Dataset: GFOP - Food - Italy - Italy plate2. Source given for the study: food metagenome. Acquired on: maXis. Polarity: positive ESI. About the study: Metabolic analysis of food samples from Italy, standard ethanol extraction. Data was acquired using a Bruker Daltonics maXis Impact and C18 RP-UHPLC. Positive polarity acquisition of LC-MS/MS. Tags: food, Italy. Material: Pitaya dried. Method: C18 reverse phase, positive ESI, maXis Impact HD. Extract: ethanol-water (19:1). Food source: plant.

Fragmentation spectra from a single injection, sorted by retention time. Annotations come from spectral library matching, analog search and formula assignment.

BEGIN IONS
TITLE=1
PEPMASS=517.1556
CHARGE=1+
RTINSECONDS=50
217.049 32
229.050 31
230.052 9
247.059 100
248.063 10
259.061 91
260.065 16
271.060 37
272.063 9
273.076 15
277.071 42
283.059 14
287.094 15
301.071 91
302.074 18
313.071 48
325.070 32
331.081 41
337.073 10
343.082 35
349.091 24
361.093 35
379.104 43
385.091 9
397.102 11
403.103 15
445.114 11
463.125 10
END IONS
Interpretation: Likely formula C22H28O14 ([M+H]+, ion C22H29O14+). Estimated probability 0.97.
Annotated peaks: 217.049 = C12H9O4+ | 229.050 = C13H9O4+ | 247.059 = C13H11O5+ | 259.061 = C14H11O5+ | 271.060 = C15H11O5+ | 273.076 = C15H13O5+ | 277.071 = C14H13O6+ | 283.059 = C16H11O5+ | 349.091 = C17H17O8+ | 379.104 = C18H19O9+ | 385.091 = C20H17O8+ | 403.103 = C20H19O9+ | 445.114 = C22H21O10+ (H8O4 lost)
Possible structures for C22H28O14 [M+H]+ (probability): CC(=CC(=O)O)c1c(O)c(C2OC(CO)C(O)C(O)C2O)c2c(c1O)C1OC(CO)C(O)C(O)C1O2 0.18 | Cc1cc(=O)c2c(O)c(C3OC(CO)C(O)C(O)C3O)c(O)c(C3OC(CO)C(O)C(O)C3O)c2o1 (in silico) 0.12 | something else 0.70

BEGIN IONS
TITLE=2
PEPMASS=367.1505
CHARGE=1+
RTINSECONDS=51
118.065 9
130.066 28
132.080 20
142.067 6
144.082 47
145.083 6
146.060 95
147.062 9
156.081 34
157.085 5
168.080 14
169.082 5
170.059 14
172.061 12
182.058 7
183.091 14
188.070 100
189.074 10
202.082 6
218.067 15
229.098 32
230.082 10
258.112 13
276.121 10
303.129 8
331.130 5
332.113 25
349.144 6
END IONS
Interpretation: Neutral formula C17H22N2O7 ([M+H]+); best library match 1-beta-D-Glucopyranosyl-L-tryptophan, SMILES NC(Cc1cn(C2OC(CO)C(O)C(O)C2O)c2ccccc12)C(=O)O.
Annotated peaks: 118.065 = C8H8N+ | 130.066 = C9H8N+ indolylmethyl (quinolinium) | 132.080 = C9H10N+ | 146.060 = C9H8NO+ | 156.081 = C11H10N+ | 168.080 = C12H10N+ | 170.059 = C11H8NO+ | 172.061 = C7H10NO4+ | 183.091 = C12H11N2+ | 188.070 = C11H10NO2+ | 218.067 = C8H12NO6+ | 229.098 = C13H13N2O2+ | 258.112 = C15H16NO3+ | 332.113 = C17H18NO6+ (H2O + NH3 lost)

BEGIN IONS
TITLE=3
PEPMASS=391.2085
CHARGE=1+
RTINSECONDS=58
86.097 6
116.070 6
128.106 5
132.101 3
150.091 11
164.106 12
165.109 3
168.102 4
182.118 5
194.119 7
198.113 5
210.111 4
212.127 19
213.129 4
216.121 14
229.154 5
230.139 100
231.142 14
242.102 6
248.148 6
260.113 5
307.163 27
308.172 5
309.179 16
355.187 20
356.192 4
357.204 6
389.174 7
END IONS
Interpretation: Likely formula C17H30N2O8 ([M+H]+, ion C17H31N2O8+). Likely class: Carboxylic acids and derivatives. Estimated probability 0.91.
Annotated peaks: 86.097 = C5H12N+ | 116.070 = C5H10NO2+ | 128.106 = C7H14NO+ | 150.091 = C9H12NO+ | 164.106 = C10H14NO+ | 168.102 = C9H14NO2+ | 182.118 = C10H16NO2+ | 198.113 = C10H16NO3+ | 229.154 = C11H21N2O3+ | 230.139 = C11H20NO4+ | 242.102 = C11H16NO5+ | 260.113 = C11H18NO6+ | 355.187 = C17H27N2O6+ (2 H2O lost)
Possible structures for C17H30N2O8 [M+H]+ (probability): CC(C)CC(NCC(=O)C(O)C(O)C(O)CO)C(=O)N1CCCC1C(=O)O (in silico) 0.17 | CCC(C)C(NCC(=O)C(O)C(O)C(O)CO)C(=O)N1CCCC1C(=O)O (in silico) 0.03 | something else 0.80

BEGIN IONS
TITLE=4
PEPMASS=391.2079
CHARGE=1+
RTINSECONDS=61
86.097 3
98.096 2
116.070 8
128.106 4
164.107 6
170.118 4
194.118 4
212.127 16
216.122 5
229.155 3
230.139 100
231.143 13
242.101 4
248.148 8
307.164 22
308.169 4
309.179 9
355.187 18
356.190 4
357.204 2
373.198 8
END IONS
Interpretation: Likely formula C17H30N2O8 ([M+H]+, ion C17H31N2O8+). Likely class: Carboxylic acids and derivatives. Estimated probability 0.94.
Annotated peaks: 116.070 = C5H10NO2+ | 164.107 = C10H14NO+ | 170.118 = C9H16NO2+ | 216.122 = C10H18NO4+ | 230.139 = C11H20NO4+ | 248.148 = C11H22NO5+ | 307.164 = C16H23N2O4+ (CH8O4 lost) | 355.187 = C17H27N2O6+ (2 H2O lost) | 373.198 = C17H29N2O7+ (H2O lost)
Possible structures for C17H30N2O8 [M+H]+ (probability): CC(C)CC(NCC(=O)C(O)C(O)C(O)CO)C(=O)N1CCCC1C(=O)O (in silico) 0.17 | CCC(C)C(NCC(=O)C(O)C(O)C(O)CO)C(=O)N1CCCC1C(=O)O (in silico) 0.03 | something else 0.80

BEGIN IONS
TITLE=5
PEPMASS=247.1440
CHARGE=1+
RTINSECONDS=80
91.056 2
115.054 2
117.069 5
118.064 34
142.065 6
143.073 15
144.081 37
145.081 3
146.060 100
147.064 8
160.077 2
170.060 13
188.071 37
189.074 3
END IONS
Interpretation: Ion formula C14H19N2O2+; adduct and structure open. Estimated probability 1.00.
Annotated peaks: 118.064 = C8H8N+ | 142.065 = C10H8N+ | 143.073 = C10H9N+• | 144.081 = C10H10N+ | 146.060 = C9H8NO+ | 170.060 = C11H8NO+ (C3H11NO lost) | 188.071 = C11H10NO2+ (C3H9N lost)

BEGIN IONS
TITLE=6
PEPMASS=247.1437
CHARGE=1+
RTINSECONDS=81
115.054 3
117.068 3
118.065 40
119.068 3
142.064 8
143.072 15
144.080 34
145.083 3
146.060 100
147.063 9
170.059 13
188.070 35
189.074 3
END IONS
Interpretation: Ion formula C14H19N2O2+; adduct and structure open. Likely class: Carboxylic acids and derivatives. Estimated probability 1.00.
Annotated peaks: 118.065 = C8H8N+ | 142.064 = C10H8N+ | 143.072 = C10H9N+• | 144.080 = C10H10N+ | 146.060 = C9H8NO+ | 170.059 = C11H8NO+ (C3H11NO lost) | 188.070 = C11H10NO2+ (C3H9N lost)

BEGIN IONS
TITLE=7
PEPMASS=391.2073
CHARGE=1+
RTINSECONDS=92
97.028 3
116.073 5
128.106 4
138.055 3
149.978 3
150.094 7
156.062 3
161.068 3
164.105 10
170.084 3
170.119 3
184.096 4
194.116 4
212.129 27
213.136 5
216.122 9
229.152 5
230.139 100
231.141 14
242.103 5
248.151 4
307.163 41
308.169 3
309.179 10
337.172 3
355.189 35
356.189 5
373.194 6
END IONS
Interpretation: Likely formula C17H30N2O8 ([M+H]+, ion C17H31N2O8+). Likely class: Carboxylic acids and derivatives. Estimated probability 0.93.
Annotated peaks: 216.122 = C10H18NO4+ | 230.139 = C11H20NO4+ | 242.103 = C11H16NO5+
Possible structures for C17H30N2O8 [M+H]+ (probability): CC(C)CC(NCC(=O)C(O)C(O)C(O)CO)C(=O)N1CCCC1C(=O)O (in silico) 0.17 | CCC(C)C(NCC(=O)C(O)C(O)C(O)CO)C(=O)N1CCCC1C(=O)O (in silico) 0.03 | something else 0.80

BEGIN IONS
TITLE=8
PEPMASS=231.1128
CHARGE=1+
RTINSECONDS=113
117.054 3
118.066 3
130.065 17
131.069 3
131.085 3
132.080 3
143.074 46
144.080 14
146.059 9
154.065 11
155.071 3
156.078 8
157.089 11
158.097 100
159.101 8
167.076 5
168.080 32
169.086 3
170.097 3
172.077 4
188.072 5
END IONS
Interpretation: [M+H]+ of Tetrahydroharman-3-carboxylic acid (C13H14N2O2); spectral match. CC1NC(C(=O)O)Cc2c1[nH]c1ccccc21.
Annotated peaks: 118.066 = C8H8N+ | 130.065 = C9H8N+ indolylmethyl (quinolinium) | 143.074 = C10H9N+• | 146.059 = C9H8NO+ (C4H7NO lost) | 154.065 = C11H8N+ (C2H7NO2 lost) | 157.089 = C11H11N+• | 158.097 = C11H12N+ (C2H3NO2 lost) | 170.097 = C12H12N+ (CH3NO2 lost)

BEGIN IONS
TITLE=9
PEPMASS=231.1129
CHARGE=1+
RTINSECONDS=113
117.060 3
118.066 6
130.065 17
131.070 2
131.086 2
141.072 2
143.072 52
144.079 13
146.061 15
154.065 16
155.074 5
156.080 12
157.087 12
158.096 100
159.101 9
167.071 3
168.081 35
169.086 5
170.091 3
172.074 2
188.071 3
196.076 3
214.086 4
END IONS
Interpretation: C13H14N2O2, seen as [M+H]+. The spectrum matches Tetrahydroharman-3-carboxylic acid, CC1NC(C(=O)O)Cc2c1[nH]c1ccccc21 (MSI level 2). Compound class: Harmala alkaloids.
Annotated peaks: 130.065 = C9H8N+ indolylmethyl (quinolinium) | 143.072 = C10H9N+• | 146.061 = C9H8NO+ (C4H7NO lost) | 154.065 = C11H8N+ (C2H7NO2 lost) | 156.080 = C11H10N+ (C2H5NO2 lost) | 158.096 = C11H12N+ (C2H3NO2 lost) | 168.081 = C12H10N+ (CH5NO2 lost) | 188.071 = C11H10NO2+ (C2H5N lost) | 196.076 = C13H10NO+ (H2O + NH3 lost) | 214.086 = C13H12NO2+ (NH3 lost)

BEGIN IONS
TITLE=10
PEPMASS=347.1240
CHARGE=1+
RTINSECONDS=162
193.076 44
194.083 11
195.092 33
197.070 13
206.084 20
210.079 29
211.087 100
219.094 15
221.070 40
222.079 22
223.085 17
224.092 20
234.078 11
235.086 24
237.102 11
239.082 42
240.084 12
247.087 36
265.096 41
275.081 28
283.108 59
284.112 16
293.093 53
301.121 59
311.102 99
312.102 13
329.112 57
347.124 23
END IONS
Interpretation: Likely formula C17H18N2O6 ([M+H]+, ion C17H19N2O6+). Estimated probability 0.99.
Annotated peaks: 193.076 = C13H9N2+ | 194.083 = C13H10N2+• | 195.092 = C13H11N2+ | 206.084 = C14H10N2+• | 210.079 = C13H10N2O+• | 211.087 = C13H11N2O+ | 221.070 = C14H9N2O+ | 222.079 = C14H10N2O+• | 224.092 = C11H14NO4+ | 235.086 = C15H11N2O+ | 237.102 = C15H13N2O+ | 239.082 = C14H11N2O2+ | 275.081 = C17H11N2O2+ (H8O4 lost) | 283.108 = C16H15N2O3+ (CH2O2 + H2O lost) | 311.102 = C17H15N2O4+ (2 H2O lost) | 329.112 = C17H17N2O5+ (H2O lost) | 347.124 = C17H19N2O6+ precursor
Possible structures for C17H18N2O6 [M+H]+ (probability): O=C(O)c1cc2c([nH]c3ccccc32)c(C(O)CC(O)C(O)CO)n1 (in silico) 0.14 | something else 0.86

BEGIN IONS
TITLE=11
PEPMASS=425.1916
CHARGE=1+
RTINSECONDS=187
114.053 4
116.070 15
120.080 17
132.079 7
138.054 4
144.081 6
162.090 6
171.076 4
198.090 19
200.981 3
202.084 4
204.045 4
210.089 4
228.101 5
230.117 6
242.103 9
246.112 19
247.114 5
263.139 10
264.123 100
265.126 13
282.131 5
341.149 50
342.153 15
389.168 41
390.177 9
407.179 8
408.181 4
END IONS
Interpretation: Likely formula C20H28N2O8 ([M+H]+, ion C20H29N2O8+). Likely class: Carboxylic acids and derivatives. Estimated probability 0.99.
Annotated peaks: 116.070 = C5H10NO2+ | 120.080 = C8H10N+ | 144.081 = C10H10N+ | 171.076 = C7H11N2O3+ | 228.101 = C14H14NO2+ | 230.117 = C14H16NO2+ | 246.112 = C14H16NO3+ | 263.139 = C14H19N2O3+ | 264.123 = C14H18NO4+ | 341.149 = C19H21N2O4+ (CH8O4 lost)
Possible structures for C20H28N2O8 [M+H]+ (probability): O=C(CNC(Cc1ccccc1)C(=O)N1CCCC1C(=O)O)C(O)C(O)C(O)CO (in silico) 0.19 | O=C(O)C1CCCN1C(=O)C(Cc1ccccc1)NCC1(O)OC(CO)C(O)C1O (in silico) 0.04 | something else 0.77

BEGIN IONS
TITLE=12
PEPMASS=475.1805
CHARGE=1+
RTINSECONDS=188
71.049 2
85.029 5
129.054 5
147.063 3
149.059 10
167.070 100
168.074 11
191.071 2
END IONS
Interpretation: Ion formula C21H31O12+; adduct and structure open. Likely class: Organooxygen compounds. Estimated probability 1.00.
Annotated peaks: 85.029 = C4H5O2+ | 129.054 = C6H9O3+ | 149.059 = C9H9O2+ | 167.070 = C9H11O3+

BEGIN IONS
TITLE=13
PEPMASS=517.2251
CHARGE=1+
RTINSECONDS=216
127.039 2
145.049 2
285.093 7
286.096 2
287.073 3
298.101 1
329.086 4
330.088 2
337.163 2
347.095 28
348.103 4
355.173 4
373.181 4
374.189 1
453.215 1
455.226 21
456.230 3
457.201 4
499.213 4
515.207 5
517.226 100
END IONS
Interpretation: Likely formula C22H38O12 ([M+Na]+, ion C22H38NaO12+). Estimated probability 0.95.
Annotated peaks: 127.039 = C6H7O3+ | 145.049 = C6H9O4+ | 287.073 = C10H16NaO8+ | 337.163 = C16H26NaO6+ | 347.095 = C12H20NaO10+ | 355.173 = C16H28NaO7+ | 455.226 = C21H36NaO9+ (CH2O3 lost) | 499.213 = C22H36NaO11+ (H2O lost) | 517.226 = C22H38NaO12+ precursor

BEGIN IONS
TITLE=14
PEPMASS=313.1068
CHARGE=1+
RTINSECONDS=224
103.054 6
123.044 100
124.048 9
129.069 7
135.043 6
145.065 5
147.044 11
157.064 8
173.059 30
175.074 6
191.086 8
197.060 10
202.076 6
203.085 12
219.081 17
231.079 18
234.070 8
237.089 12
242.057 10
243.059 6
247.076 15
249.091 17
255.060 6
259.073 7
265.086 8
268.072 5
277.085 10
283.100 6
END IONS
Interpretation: Likely formula C18H16O5 ([M+H]+, ion C18H17O5+). Estimated probability 0.91.
Annotated peaks: 103.054 = C8H7+ | 123.044 = C7H7O2+ | 135.043 = C8H7O2+ | 145.065 = C10H9O+ | 147.044 = C9H7O2+ | 157.064 = C11H9O+ | 173.059 = C11H9O2+ | 191.086 = C15H11+ | 197.060 = C13H9O2+ | 203.085 = C16H11+ | 219.081 = C16H11O+ (C2H6O4 lost) | 247.076 = C17H11O2+ (CH6O3 lost) | 249.091 = C17H13O2+ (CH2O2 + H2O lost) | 265.086 = C17H13O3+ (CH4O2 lost) | 277.085 = C18H13O3+ (2 H2O lost)
Possible structures (probability): sesamin dicatechol, Oc1ccc(C2OCC3C(c4ccc(O)c(O)c4)OCC23)cc1O as [M+H-H2O]+ 0.18 | O=CC=Cc1ccc2c(c1)C(CO)C(c1ccc(O)c(O)c1)O2 as [M+H]+ 0.09 | something else 0.73

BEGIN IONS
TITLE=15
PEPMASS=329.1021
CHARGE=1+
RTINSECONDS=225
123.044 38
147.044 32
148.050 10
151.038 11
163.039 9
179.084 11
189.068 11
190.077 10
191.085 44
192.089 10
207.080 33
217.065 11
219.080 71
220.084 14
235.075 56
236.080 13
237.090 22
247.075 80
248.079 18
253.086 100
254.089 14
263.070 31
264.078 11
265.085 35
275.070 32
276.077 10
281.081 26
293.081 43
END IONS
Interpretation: Ion formula C18H17O6+; adduct and structure open. Estimated probability 1.00.
Annotated peaks: 123.044 = C7H7O2+ | 147.044 = C9H7O2+ | 151.038 = C8H7O3+ | 163.039 = C9H7O3+ | 179.084 = C14H11+ | 190.077 = C15H10+• | 191.085 = C15H11+ | 207.080 = C15H11O+ | 217.065 = C16H9O+ | 219.080 = C16H11O+ | 235.075 = C16H11O2+ (C2H6O4 lost) | 247.075 = C17H11O2+ (CH6O4 lost) | 253.086 = C16H13O3+ (C2H4O3 lost) | 263.070 = C17H11O3+ (CH6O3 lost) | 264.078 = C17H12O3+• | 265.085 = C17H13O3+ (CH2O2 + H2O lost) | 275.070 = C18H11O3+ (3 H2O lost) | 281.081 = C17H13O4+ (CH4O2 lost) | 293.081 = C18H13O4+ (2 H2O lost)

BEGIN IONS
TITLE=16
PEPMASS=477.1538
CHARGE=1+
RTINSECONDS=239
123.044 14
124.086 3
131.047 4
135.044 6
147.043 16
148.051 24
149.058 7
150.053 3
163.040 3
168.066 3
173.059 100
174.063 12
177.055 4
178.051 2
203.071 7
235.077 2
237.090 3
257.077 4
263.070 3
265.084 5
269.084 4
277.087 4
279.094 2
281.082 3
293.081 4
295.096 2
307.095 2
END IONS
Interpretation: Ion formula C27H25O8+; adduct and structure open. Estimated probability 0.92.
Annotated peaks: 123.044 = C7H7O2+ | 135.044 = C8H7O2+ | 147.043 = C9H7O2+ | 148.051 = C9H8O2+• | 173.059 = C11H9O2+ | 203.071 = C12H11O3+

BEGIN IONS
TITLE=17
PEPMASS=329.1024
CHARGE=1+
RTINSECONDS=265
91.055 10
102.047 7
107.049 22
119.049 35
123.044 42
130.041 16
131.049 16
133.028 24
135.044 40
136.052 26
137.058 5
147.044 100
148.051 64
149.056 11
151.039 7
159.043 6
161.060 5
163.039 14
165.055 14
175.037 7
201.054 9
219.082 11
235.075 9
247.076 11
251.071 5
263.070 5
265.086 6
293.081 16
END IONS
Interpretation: Ion formula C18H17O6+; adduct and structure open. Estimated probability 1.00.
Annotated peaks: 91.055 = C7H7+ | 107.049 = C7H7O+ | 119.049 = C8H7O+ | 123.044 = C7H7O2+ | 130.041 = C9H6O+• | 131.049 = C9H7O+ | 133.028 = C8H5O2+ | 135.044 = C8H7O2+ | 136.052 = C8H8O2+• | 147.044 = C9H7O2+ | 148.051 = C9H8O2+• | 151.039 = C8H7O3+ | 159.043 = C10H7O2+ | 161.060 = C10H9O2+ | 163.039 = C9H7O3+ | 165.055 = C9H9O3+ | 201.054 = C12H9O3+ | 235.075 = C16H11O2+ (C2H6O4 lost) | 251.071 = C16H11O3+ (C2H6O3 lost) | 263.070 = C17H11O3+ (CH6O3 lost) | 265.086 = C17H13O3+ (CH2O2 + H2O lost) | 293.081 = C18H13O4+ (2 H2O lost)

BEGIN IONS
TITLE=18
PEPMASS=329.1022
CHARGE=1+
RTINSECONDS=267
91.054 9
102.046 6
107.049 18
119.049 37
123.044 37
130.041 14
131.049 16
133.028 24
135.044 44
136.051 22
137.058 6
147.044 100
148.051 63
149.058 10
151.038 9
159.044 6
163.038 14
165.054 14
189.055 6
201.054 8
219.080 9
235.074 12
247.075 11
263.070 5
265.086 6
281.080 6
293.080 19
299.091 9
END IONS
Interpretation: Ion formula C18H17O6+; adduct and structure open. Estimated probability 1.00.
Annotated peaks: 91.054 = C7H7+ | 107.049 = C7H7O+ | 119.049 = C8H7O+ | 123.044 = C7H7O2+ | 130.041 = C9H6O+• | 131.049 = C9H7O+ | 133.028 = C8H5O2+ | 135.044 = C8H7O2+ | 136.051 = C8H8O2+• | 147.044 = C9H7O2+ | 148.051 = C9H8O2+• | 151.038 = C8H7O3+ | 159.044 = C10H7O2+ | 163.038 = C9H7O3+ | 165.054 = C9H9O3+ | 189.055 = C11H9O3+ | 201.054 = C12H9O3+ | 219.080 = C16H11O+ | 235.074 = C16H11O2+ (C2H6O4 lost) | 247.075 = C17H11O2+ (CH6O4 lost) | 263.070 = C17H11O3+ (CH6O3 lost) | 265.086 = C17H13O3+ (CH2O2 + H2O lost) | 281.080 = C17H13O4+ (CH4O2 lost) | 293.080 = C18H13O4+ (2 H2O lost) | 299.091 = C17H15O5+ (CH2O lost)

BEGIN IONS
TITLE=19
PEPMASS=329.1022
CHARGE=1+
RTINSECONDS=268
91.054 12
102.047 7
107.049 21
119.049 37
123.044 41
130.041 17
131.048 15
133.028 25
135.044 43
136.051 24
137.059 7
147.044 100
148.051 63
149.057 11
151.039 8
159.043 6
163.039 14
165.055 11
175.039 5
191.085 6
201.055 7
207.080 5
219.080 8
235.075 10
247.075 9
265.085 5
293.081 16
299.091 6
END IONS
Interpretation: Ion formula C18H17O6+; adduct and structure open. Estimated probability 1.00.
Annotated peaks: 91.054 = C7H7+ | 107.049 = C7H7O+ | 119.049 = C8H7O+ | 123.044 = C7H7O2+ | 130.041 = C9H6O+• | 131.048 = C9H7O+ | 133.028 = C8H5O2+ | 135.044 = C8H7O2+ | 136.051 = C8H8O2+• | 147.044 = C9H7O2+ | 148.051 = C9H8O2+• | 151.039 = C8H7O3+ | 159.043 = C10H7O2+ | 163.039 = C9H7O3+ | 165.055 = C9H9O3+ | 175.039 = C10H7O3+ | 191.085 = C15H11+ | 201.055 = C12H9O3+ | 207.080 = C15H11O+ | 219.080 = C16H11O+ | 235.075 = C16H11O2+ (C2H6O4 lost) | 247.075 = C17H11O2+ (CH6O4 lost) | 293.081 = C18H13O4+ (2 H2O lost) | 299.091 = C17H15O5+ (CH2O lost)

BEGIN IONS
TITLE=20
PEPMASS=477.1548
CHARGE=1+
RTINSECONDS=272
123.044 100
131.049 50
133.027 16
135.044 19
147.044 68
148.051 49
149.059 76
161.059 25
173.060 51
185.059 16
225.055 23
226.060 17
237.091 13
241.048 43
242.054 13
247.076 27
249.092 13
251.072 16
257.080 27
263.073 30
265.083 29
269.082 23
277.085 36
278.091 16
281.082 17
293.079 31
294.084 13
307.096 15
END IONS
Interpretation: Ion formula C27H25O8+; adduct and structure open. Estimated probability 0.96.
Annotated peaks: 123.044 = C7H7O2+ | 131.049 = C9H7O+ | 133.027 = C8H5O2+ | 135.044 = C8H7O2+ | 147.044 = C9H7O2+ | 148.051 = C9H8O2+• | 149.059 = C9H9O2+ | 161.059 = C10H9O2+ | 173.060 = C11H9O2+ | 185.059 = C12H9O2+ | 225.055 = C14H9O3+ | 237.091 = C16H13O2+ | 247.076 = C17H11O2+ | 249.092 = C17H13O2+ | 257.080 = C15H13O4+ | 277.085 = C18H13O3+ | 307.096 = C19H15O4+

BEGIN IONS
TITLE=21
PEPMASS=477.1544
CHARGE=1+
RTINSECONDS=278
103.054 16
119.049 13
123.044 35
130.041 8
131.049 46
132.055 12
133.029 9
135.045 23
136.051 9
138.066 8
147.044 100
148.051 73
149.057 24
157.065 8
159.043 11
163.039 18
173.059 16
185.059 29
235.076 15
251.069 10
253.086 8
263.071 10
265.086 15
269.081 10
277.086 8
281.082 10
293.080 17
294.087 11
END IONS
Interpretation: Ion formula C27H25O8+; adduct and structure open. Estimated probability 0.94.
Annotated peaks: 103.054 = C8H7+ | 119.049 = C8H7O+ | 123.044 = C7H7O2+ | 131.049 = C9H7O+ | 133.029 = C8H5O2+ | 135.045 = C8H7O2+ | 147.044 = C9H7O2+ | 148.051 = C9H8O2+• | 157.065 = C11H9O+ | 163.039 = C9H7O3+ | 173.059 = C11H9O2+ | 185.059 = C12H9O2+ | 235.076 = C16H11O2+ | 253.086 = C16H13O3+ | 265.086 = C17H13O3+ | 269.081 = C16H13O4+ | 277.086 = C18H13O3+ | 293.080 = C18H13O4+

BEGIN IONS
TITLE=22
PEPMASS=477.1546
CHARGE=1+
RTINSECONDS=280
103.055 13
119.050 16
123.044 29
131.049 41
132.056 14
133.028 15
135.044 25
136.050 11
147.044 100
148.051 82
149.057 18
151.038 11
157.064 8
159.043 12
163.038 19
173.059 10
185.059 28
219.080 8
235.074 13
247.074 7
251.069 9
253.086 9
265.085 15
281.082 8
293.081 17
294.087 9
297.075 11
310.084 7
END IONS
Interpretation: Ion formula C27H25O8+; adduct and structure open. Estimated probability 0.94.
Annotated peaks: 103.055 = C8H7+ | 119.050 = C8H7O+ | 123.044 = C7H7O2+ | 131.049 = C9H7O+ | 133.028 = C8H5O2+ | 135.044 = C8H7O2+ | 147.044 = C9H7O2+ | 148.051 = C9H8O2+• | 151.038 = C8H7O3+ | 157.064 = C11H9O+ | 159.043 = C10H7O2+ | 163.038 = C9H7O3+ | 173.059 = C11H9O2+ | 185.059 = C12H9O2+ | 219.080 = C16H11O+ | 235.074 = C16H11O2+ | 251.069 = C16H11O3+ | 253.086 = C16H13O3+ | 293.081 = C18H13O4+ | 297.075 = C17H13O5+
